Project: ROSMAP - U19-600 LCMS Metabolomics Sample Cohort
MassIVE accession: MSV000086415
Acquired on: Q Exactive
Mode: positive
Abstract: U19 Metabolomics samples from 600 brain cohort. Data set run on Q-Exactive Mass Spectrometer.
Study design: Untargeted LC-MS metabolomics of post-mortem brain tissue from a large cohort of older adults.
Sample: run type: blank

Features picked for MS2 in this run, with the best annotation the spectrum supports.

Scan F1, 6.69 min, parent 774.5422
55.0551 | 8 C4H7+
67.0550 | 18 C5H7+
69.0706 | 14 C5H9+
79.0549 | 12 C6H7+
81.0706 | 14 C6H9+
86.0970 | 10 C5H12N+
91.0549 | 9 C7H7+
91.8876 | 17
93.0704 | 17 C7H9+
95.0860 | 11 C7H11+
105.0703 | 8 C8H9+
117.0701 | 8 C9H9+
119.0859 | 8 C9H11+
131.0855 | 7 C10H11+
184.0735 | 100 C5H15NO4P+
385.2743 | 28 C25H37O3+
386.2780 | 7
390.2777 | 10 C20H41NO4P+
Annotation: Ion formula probably C45H77NO7P+. Another ion of the same compound would help confirm this. Confidence 0.86.

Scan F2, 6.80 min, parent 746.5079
57.0707 | 6 C4H9+
67.0550 | 8 C5H7+
69.0707 | 5 C5H9+
71.0862 | 4 C5H11+
79.0549 | 6 C6H7+
81.0705 | 9 C6H9+
85.1019 | 4 C6H13+
86.0971 | 11 C5H12N+
93.0705 | 5 C7H9+
95.0861 | 8 C7H11+
97.1017 | 6 C7H13+
109.1015 | 5 C8H13+
120.9663 | 12
125.0002 | 5 C2H6O4P+
164.0086 | 7
184.0735 | 100 C5H15NO4P+
185.0770 | 6
385.2734 | 6
Annotation: Ion formula probably C43H73NO7P+. Another ion of the same compound would help confirm this. Confidence 0.68.

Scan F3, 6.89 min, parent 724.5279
55.0551 | 28 C4H7+
67.0550 | 67 C5H7+
69.0706 | 31 C5H9+
79.0549 | 54 C6H7+
81.0705 | 70 C6H9+
91.0547 | 53 C7H7+
93.0705 | 58 C7H9+
95.0861 | 62 C7H11+
97.0653 | 27 C6H9O+
105.0703 | 36 C8H9+
107.0859 | 28 C8H11+
119.0858 | 67 C9H11+
121.1014 | 40 C9H13+
133.1013 | 34 C10H13+
203.1796 | 39 C15H23+
266.2843 | 53 C18H36N+
361.2736 | 100 C23H37O3+
364.2612 | 70 C18H39NO4P+
Annotation: The ion is C41H75NO7P+. Likely class: Glycerophospholipids. Confidence 1.00.

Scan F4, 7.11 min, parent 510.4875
67.0549 | 3
82.0657 | 6 C5H8N+
95.0862 | 4
190.1227 | 3
193.8681 | 3
236.2372 | 35 C16H30N+
237.2409 | 6
252.2685 | 9 C17H34N+
254.2478 | 3
264.2685 | 100 C18H34N+
265.2719 | 29
282.2787 | 9
336.2513 | 4
368.6505 | 4
396.7872 | 3
399.0948 | 3
446.6796 | 3
492.4797 | 5 C32H62NO2+ (H2O lost)
Annotation: Cer 32:1;O2, C32H63NO3, [M+H]+; ceramide by its class-specific fragments.

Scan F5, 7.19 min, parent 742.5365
55.0551 | 14 C4H7+
57.0708 | 19 C4H9+
67.0550 | 21 C5H7+
79.0548 | 14 C6H7+
81.0705 | 28 C6H9+
86.0971 | 25 C5H12N+
93.0707 | 10 C7H9+
95.0860 | 21 C7H11+
97.1017 | 11 C7H13+
107.0857 | 9 C8H11+
109.1018 | 9 C8H13+
184.0734 | 100
216.8225 | 8
383.2230 | 9
466.9468 | 10
495.9792 | 9
516.8625 | 8
563.3895 | 9
Annotation: The ion is C39H78NNaO8P+. Likely class: Glycerophospholipids. Another ion of the same compound would help confirm this. Confidence 0.93.

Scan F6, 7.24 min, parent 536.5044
56.0503 | 2
81.0704 | 3
82.0658 | 6 C5H8N+
182.8746 | 2
236.0243 | 2
250.2533 | 7 C17H32N+
252.7167 | 3
262.2530 | 100 C18H32N+
263.2563 | 23
280.2636 | 10 C18H34NO+
299.0604 | 4
379.2223 | 3
415.0217 | 3
489.8386 | 3
531.7761 | 3
Annotation: C34H66NO3+; most likely C34H65NO3 as [M+H]+. No structure assigned. Confidence 0.93.
